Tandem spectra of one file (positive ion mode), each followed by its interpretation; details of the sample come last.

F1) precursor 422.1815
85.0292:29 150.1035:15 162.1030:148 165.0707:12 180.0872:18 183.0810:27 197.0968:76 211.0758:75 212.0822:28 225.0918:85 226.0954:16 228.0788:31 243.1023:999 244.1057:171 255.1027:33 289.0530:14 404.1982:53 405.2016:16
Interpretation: Ion C21H28NO8+, likely [M+NH4]+ of C21H24O8; structure open. Estimated probability 0.99. Elutes at 849 s.
Peak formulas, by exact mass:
197.0968: C14H13O+
211.0758: C14H11O2+
225.0918: C15H13O2+
243.1023: C15H15O3+

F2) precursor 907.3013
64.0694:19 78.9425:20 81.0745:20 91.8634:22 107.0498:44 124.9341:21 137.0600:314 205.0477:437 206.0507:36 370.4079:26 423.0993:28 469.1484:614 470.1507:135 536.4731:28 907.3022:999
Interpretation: Unassigned. Elutes at 862 s.

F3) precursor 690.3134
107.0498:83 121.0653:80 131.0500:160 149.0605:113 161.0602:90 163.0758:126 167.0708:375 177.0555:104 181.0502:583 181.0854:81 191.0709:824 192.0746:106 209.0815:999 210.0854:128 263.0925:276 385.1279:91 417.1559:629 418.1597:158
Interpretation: Ion C35H48NO13+, likely [M+NH4]+ of C35H44O13; structure open. Estimated probability 0.99. Elutes at 852 s.
Peak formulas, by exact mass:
107.0498: C7H7O+
121.0653: C8H9O+
131.0500: C9H7O+
149.0605: C9H9O2+
161.0602: C10H9O2+
163.0758: C10H11O2+
167.0708: C9H11O3+
177.0555: C10H9O3+
181.0502: C9H9O4+
191.0709: C11H11O3+
209.0815: C11H13O4+
263.0925: C14H15O5+
417.1559: C22H25O8+

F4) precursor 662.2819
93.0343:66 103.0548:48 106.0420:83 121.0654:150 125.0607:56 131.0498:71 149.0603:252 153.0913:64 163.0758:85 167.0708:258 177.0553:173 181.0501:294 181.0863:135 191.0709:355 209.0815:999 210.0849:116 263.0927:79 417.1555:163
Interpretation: Ion C33H44NO13+, likely [M+NH4]+ of C33H40O13; structure open. Estimated probability 0.99. Elutes at 851 s.
Peak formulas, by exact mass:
93.0343: C6H5O+
103.0548: C8H7+
121.0654: C8H9O+
125.0607: C7H9O2+
131.0498: C9H7O+
149.0603: C9H9O2+
153.0913: C9H13O2+
163.0758: C10H11O2+
167.0708: C9H11O3+
177.0553: C10H9O3+
181.0501: C9H9O4+
181.0863: C10H13O3+
191.0709: C11H11O3+
209.0815: C11H13O4+
263.0927: C14H15O5+
417.1555: C22H25O8+

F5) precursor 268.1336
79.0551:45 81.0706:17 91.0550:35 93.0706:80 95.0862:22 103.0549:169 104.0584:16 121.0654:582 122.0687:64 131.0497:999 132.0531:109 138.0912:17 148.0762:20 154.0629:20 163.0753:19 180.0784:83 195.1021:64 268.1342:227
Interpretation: Ion formula C17H18NO2+; adduct and structure open. Class: Cinnamic acids and derivatives. Estimated probability 1.00. Elutes at 865 s.
Peak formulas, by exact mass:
79.0551: C6H7+
93.0706: C7H9+
103.0549: C8H7+
121.0654: C8H9O+
131.0497: C9H7O+
268.1342: precursor

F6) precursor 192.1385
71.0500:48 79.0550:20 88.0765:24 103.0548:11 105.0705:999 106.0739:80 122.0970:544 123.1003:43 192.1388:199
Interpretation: Ion C12H18NO+, likely [M+H]+ of C12H17NO; structure open. Estimated probability 0.95. Elutes at 851 s.
Structure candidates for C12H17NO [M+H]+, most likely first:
30% N-Phenethylisobutyramide, CC(C)C(=O)NCCc1ccccc1
17% C4 0 N-Acyl 2-phenylethylamine, CCCC(=O)NCCc1ccccc1
53% other
Peak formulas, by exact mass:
71.0500: C4H7O+
105.0705: C8H9+
122.0970: C8H12N+
192.1388: precursor

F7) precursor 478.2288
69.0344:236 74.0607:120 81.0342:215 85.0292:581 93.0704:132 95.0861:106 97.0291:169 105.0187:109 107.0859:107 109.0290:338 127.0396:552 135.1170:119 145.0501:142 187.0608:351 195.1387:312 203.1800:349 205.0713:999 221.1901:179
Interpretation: Ion C21H36NO11+, likely [M+NH4]+ of C21H32O11; structure open. Estimated probability 0.99. Elutes at 852 s.
Peak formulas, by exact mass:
69.0344: C4H5O+
81.0342: C5H5O+
85.0292: C4H5O2+
93.0704: C7H9+
95.0861: C7H11+
97.0291: C5H5O2+
105.0187: C3H5O4+
107.0859: C8H11+
109.0290: C6H5O2+
127.0396: C6H7O3+
135.1170: C10H15+
145.0501: C6H9O4+
187.0608: C8H11O5+
195.1387: C12H19O2+
203.1800: C15H23+
205.0713: C8H13O6+

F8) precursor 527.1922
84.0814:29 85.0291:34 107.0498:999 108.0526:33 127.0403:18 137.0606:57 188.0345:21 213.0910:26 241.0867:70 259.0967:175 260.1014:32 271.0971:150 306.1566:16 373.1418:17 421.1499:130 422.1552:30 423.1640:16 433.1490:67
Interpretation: Ion C28H31O10+, likely [M+H]+ of C28H30O10; structure open. Class: Stilbenes. Estimated probability 0.99. Elutes at 863 s.
Peak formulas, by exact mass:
107.0498: C7H7O+
137.0606: C8H9O2+
241.0867: C15H13O3+
271.0971: C16H15O4+

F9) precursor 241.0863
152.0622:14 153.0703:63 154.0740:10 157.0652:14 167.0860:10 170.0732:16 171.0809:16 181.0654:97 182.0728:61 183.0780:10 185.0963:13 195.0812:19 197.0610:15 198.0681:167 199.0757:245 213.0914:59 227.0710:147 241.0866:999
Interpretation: Ion formula C15H13O3+; adduct and structure open. Estimated probability 1.00. Elutes at 857 s.
Structure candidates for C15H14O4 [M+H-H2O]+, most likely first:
29% Isorhapontigenin, COc1cc(C=Cc2cc(O)cc(O)c2)ccc1O
11% Rhapontigenin, COc1ccc(C=Cc2cc(O)cc(O)c2)cc1O
7% COC1=CC(=O)CC12CCc1cccc(O)c1C2=O
4% COC1=CC(=O)CC2C=Cc3cccc(O)c3C12O
3% Plicatol C, COc1cc(O)cc2c1-c1c(O)cccc1C(O)C2
46% other
Peak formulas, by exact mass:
153.0703: C12H9+
157.0652: C11H9O+
171.0809: C12H11O+
181.0654: C13H9O+
182.0728: C13H10O+•
185.0963: C13H13O+
195.0812: C14H11O+
197.0610: C13H9O2+
198.0681: C13H10O2+•
199.0757: C13H11O2+
213.0914: C14H13O2+
227.0710: C14H11O3+
241.0866: precursor

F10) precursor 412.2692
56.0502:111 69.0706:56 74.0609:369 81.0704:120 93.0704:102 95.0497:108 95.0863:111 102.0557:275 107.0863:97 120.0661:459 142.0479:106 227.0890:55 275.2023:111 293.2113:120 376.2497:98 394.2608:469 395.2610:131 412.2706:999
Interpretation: Ion formula C22H38NO6+; adduct and structure open. Estimated probability 0.98. Elutes at 866 s.
Peak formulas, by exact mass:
56.0502: C3H6N+
69.0706: C5H9+
74.0609: C3H8NO+
81.0704: C6H9+
93.0704: C7H9+
95.0497: C6H7O+
95.0863: C7H11+
102.0557: C4H8NO2+
107.0863: C8H11+
120.0661: C4H10NO3+
275.2023: C18H27O2+
376.2497: C22H34NO4+
394.2608: C22H36NO5+
412.2706: precursor

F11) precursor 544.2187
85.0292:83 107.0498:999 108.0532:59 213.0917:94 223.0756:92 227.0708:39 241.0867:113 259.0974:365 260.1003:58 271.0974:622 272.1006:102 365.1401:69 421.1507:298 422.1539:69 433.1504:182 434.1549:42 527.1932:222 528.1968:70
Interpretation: Ion C28H34NO10+, likely [M+NH4]+ of C28H30O10; structure open. Estimated probability 1.00. Elutes at 861 s.
Peak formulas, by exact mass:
85.0292: C4H5O2+
107.0498: C7H7O+
213.0917: C14H13O2+
223.0756: C15H11O2+
241.0867: C15H13O3+
259.0974: C15H15O4+
271.0974: C16H15O4+
365.1401: C22H21O5+
421.1507: C21H25O9+
433.1504: C22H25O9+
527.1932: C28H31O10+

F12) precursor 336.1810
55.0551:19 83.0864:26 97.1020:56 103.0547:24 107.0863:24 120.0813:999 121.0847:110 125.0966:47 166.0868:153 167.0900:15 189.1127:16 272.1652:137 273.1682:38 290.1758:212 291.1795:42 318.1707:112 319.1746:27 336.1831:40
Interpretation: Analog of 3-hydroxynonanoyl phenylalanine (CCCCCCC(O)CC(=O)NC(Cc1ccccc1)C(=O)O); mass difference +13.9793, +O -H2. Formula C18H25NO5, [M+H]+. Treat the relationship as a lead only. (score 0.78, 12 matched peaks). Elutes at 866 s.
Peak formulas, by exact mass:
55.0551: C4H7+
97.1020: C7H13+
120.0813: C8H10N+
125.0966: C8H13O+
166.0868: C9H12NO2+
272.1652: C17H22NO2+
290.1758: C17H24NO3+
318.1707: C18H24NO4+
336.1831: precursor

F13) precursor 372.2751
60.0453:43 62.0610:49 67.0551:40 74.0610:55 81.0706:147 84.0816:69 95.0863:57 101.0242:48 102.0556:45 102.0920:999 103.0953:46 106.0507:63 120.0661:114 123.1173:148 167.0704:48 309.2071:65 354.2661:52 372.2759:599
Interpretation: Ion formula C20H38NO5+; adduct and structure open. Estimated probability 0.99. Elutes at 866 s.
Peak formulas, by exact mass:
60.0453: C2H6NO+
62.0610: C2H8NO+
74.0610: C3H8NO+
81.0706: C6H9+
84.0816: C5H10N+
95.0863: C7H11+
101.0242: C4H5O3+
102.0556: C4H8NO2+
102.0920: C5H12NO+
106.0507: C3H8NO3+
120.0661: C4H10NO3+
123.1173: C9H15+
167.0704: C9H11O3+
309.2071: C18H29O4+
354.2661: C20H36NO4+
372.2759: precursor

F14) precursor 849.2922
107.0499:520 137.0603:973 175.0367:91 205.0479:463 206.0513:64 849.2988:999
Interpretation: Unknown. Elutes at 856 s.

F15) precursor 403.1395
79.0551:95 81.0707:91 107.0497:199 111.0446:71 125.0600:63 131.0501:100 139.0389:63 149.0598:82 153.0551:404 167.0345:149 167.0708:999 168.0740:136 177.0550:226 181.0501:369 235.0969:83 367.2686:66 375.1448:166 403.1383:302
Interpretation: Ion formula C21H23O8+; adduct and structure open. Estimated probability 1.00. Elutes at 865 s.
Peak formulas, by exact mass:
79.0551: C6H7+
81.0707: C6H9+
107.0497: C7H7O+
111.0446: C6H7O2+
125.0600: C7H9O2+
131.0501: C9H7O+
139.0389: C7H7O3+
149.0598: C9H9O2+
153.0551: C8H9O3+
167.0345: C8H7O4+
167.0708: C9H11O3+
177.0550: C10H9O3+
181.0501: C9H9O4+
235.0969: C13H15O4+
375.1448: C20H23O7+
403.1383: precursor

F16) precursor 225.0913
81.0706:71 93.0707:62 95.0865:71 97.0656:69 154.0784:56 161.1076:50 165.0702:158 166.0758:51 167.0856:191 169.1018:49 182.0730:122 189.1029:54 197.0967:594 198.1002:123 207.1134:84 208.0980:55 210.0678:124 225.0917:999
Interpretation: Ion formula C15H13O2+; adduct and structure open. Estimated probability 0.98. Elutes at 849 s.
Peak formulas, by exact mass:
93.0707: C7H9+
165.0702: C13H9+
167.0856: C13H11+
169.1018: C13H13+
182.0730: C13H10O+•
197.0967: C14H13O+
210.0678: C14H10O2+•
225.0917: precursor

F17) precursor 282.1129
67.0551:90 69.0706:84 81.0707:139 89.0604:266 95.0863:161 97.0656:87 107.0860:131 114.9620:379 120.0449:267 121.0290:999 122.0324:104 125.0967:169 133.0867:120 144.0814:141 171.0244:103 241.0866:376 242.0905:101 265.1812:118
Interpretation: Ion formula C17H16NO3+; adduct and structure open. Estimated probability 0.95. Elutes at 858 s.
Peak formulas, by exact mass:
67.0551: C5H7+
69.0706: C5H9+
81.0707: C6H9+
95.0863: C7H11+
97.0656: C6H9O+
107.0860: C8H11+
120.0449: C7H6NO+
121.0290: C7H5O2+
144.0814: C10H10N+
241.0866: C15H13O3+

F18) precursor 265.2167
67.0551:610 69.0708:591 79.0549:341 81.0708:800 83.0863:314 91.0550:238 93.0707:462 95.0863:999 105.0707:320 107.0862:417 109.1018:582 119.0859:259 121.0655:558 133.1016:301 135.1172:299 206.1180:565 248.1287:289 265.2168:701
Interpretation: Ion formula C17H29O2+; adduct and structure open. Class: Fatty Acyls. Estimated probability 1.00. Elutes at 853 s.
Peak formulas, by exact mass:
67.0551: C5H7+
69.0708: C5H9+
79.0549: C6H7+
81.0708: C6H9+
83.0863: C6H11+
91.0550: C7H7+
93.0707: C7H9+
95.0863: C7H11+
105.0707: C8H9+
107.0862: C8H11+
109.1018: C8H13+
119.0859: C9H11+
121.0655: C8H9O+
133.1016: C10H13+
135.1172: C10H15+
265.2168: precursor

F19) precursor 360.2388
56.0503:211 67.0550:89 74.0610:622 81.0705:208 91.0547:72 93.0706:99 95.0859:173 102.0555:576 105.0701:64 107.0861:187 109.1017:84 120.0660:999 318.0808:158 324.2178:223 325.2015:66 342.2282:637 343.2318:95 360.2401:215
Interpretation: Ion C18H34NO6+, likely [M+H]+ of C18H33NO6; structure open. Estimated probability 0.92. Elutes at 862 s.
Peak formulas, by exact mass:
56.0503: C3H6N+
67.0550: C5H7+
74.0610: C3H8NO+
81.0705: C6H9+
91.0547: C7H7+
93.0706: C7H9+
95.0859: C7H11+
102.0555: C4H8NO2+
105.0701: C8H9+
107.0861: C8H11+
109.1017: C8H13+
120.0660: C4H10NO3+
324.2178: C18H30NO4+
360.2401: precursor

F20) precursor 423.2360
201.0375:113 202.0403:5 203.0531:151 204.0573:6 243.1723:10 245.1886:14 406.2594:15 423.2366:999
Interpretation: Ion C21H36NaO7+, likely [M+Na]+ of C21H36O7; structure open. Estimated probability 0.99. Elutes at 861 s.
Peak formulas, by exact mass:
201.0375: C6H10NaO6+
203.0531: C6H12NaO6+
243.1723: C15H24NaO+
245.1886: C15H26NaO+
423.2366: precursor

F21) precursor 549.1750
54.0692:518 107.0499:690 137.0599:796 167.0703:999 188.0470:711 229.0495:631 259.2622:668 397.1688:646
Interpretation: No confident match or formula. Elutes at 862 s.

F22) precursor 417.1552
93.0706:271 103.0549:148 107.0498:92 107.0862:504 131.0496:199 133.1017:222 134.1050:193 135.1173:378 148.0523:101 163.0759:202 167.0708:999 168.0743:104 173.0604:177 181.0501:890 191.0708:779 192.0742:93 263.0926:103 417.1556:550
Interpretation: Ion formula C22H25O8+; adduct and structure open. Estimated probability 0.93. Elutes at 851 s.
Peak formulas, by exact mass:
93.0706: C7H9+
103.0549: C8H7+
107.0498: C7H7O+
107.0862: C8H11+
131.0496: C9H7O+
133.1017: C10H13+
135.1173: C10H15+
148.0523: C9H8O2+•
163.0759: C10H11O2+
167.0708: C9H11O3+
173.0604: C11H9O2+
181.0501: C9H9O4+
191.0708: C11H11O3+
263.0926: C14H15O5+
417.1556: precursor

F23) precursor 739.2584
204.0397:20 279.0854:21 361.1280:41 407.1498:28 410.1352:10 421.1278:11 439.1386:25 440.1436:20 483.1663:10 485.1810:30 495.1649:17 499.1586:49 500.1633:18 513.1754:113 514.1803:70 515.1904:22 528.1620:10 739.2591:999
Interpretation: Ion C36H44NaO15+, likely [M+Na]+ of C36H44O15; structure open. Estimated probability 0.92. Elutes at 867 s.
Peak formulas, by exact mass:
204.0397: C9H9NaO4+•
279.0854: C12H16NaO6+
361.1280: C17H22NaO7+
421.1278: C22H22NaO7+
439.1386: C22H24NaO8+
485.1810: C24H30NaO9+
495.1649: C25H28NaO9+
499.1586: C24H28NaO10+
513.1754: C25H30NaO10+
515.1904: C25H32NaO10+
739.2591: precursor

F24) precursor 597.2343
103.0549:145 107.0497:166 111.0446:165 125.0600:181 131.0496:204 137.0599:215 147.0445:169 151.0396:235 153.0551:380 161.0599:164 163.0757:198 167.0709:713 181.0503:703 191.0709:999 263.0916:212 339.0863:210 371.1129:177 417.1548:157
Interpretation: Ion formula C32H37O11+; adduct and structure open. Class: Furanoid lignans. Estimated probability 0.98. Elutes at 865 s.
Peak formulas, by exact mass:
103.0549: C8H7+
107.0497: C7H7O+
111.0446: C6H7O2+
125.0600: C7H9O2+
131.0496: C9H7O+
137.0599: C8H9O2+
147.0445: C9H7O2+
151.0396: C8H7O3+
153.0551: C8H9O3+
161.0599: C10H9O2+
163.0757: C10H11O2+
167.0709: C9H11O3+
181.0503: C9H9O4+
191.0709: C11H11O3+

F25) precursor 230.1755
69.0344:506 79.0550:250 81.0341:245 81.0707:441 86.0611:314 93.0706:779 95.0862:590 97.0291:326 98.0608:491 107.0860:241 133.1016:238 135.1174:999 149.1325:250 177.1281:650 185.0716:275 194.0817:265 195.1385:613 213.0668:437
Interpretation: Ion formula C12H24NO3+; adduct and structure open. Estimated probability 1.00. Elutes at 850 s.
Peak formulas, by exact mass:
69.0344: C4H5O+
79.0550: C6H7+
81.0341: C5H5O+
81.0707: C6H9+
93.0706: C7H9+
95.0862: C7H11+
97.0291: C5H5O2+
107.0860: C8H11+
133.1016: C10H13+
135.1174: C10H15+
149.1325: C11H17+
177.1281: C12H17O+
195.1385: C12H19O2+

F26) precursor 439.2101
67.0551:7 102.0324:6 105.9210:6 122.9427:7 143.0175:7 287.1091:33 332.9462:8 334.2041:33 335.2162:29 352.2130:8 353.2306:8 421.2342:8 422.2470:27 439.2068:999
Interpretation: No annotation. Elutes at 861 s.

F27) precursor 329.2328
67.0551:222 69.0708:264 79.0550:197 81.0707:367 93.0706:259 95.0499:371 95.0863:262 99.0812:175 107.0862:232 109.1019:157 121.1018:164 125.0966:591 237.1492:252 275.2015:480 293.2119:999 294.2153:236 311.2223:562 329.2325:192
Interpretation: Ion formula C18H33O5+; adduct and structure open. Estimated probability 1.00. Elutes at 854 s.
Peak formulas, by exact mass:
67.0551: C5H7+
69.0708: C5H9+
79.0550: C6H7+
81.0707: C6H9+
93.0706: C7H9+
95.0499: C6H7O+
95.0863: C7H11+
99.0812: C6H11O+
107.0862: C8H11+
109.1019: C8H13+
121.1018: C9H13+
125.0966: C8H13O+
275.2015: C18H27O2+
293.2119: C18H29O3+
329.2325: precursor

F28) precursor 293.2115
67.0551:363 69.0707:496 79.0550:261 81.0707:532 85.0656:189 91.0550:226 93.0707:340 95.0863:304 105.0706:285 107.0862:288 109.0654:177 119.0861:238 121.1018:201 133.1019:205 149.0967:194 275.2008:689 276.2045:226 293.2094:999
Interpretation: Unassigned. Elutes at 861 s.

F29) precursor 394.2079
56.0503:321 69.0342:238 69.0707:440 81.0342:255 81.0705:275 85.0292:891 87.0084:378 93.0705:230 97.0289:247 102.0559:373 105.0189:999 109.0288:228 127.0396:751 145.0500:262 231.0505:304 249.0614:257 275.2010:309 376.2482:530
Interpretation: Ion formula C17H32NO9+; adduct and structure open. Estimated probability 1.00. Elutes at 868 s.
Peak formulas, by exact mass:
69.0342: C4H5O+
69.0707: C5H9+
81.0342: C5H5O+
81.0705: C6H9+
85.0292: C4H5O2+
87.0084: C3H3O3+
93.0705: C7H9+
97.0289: C5H5O2+
105.0189: C3H5O4+
109.0288: C6H5O2+
127.0396: C6H7O3+
145.0500: C6H9O4+
249.0614: C9H13O8+

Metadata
Organism: Cyrtopodium glutiniferum
Mass spectrometer: Q Exactive Plus
Preparation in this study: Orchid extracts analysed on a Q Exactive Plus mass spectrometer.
Project: Cyrtopodium glutiniferum Atlantic Forest
MassIVE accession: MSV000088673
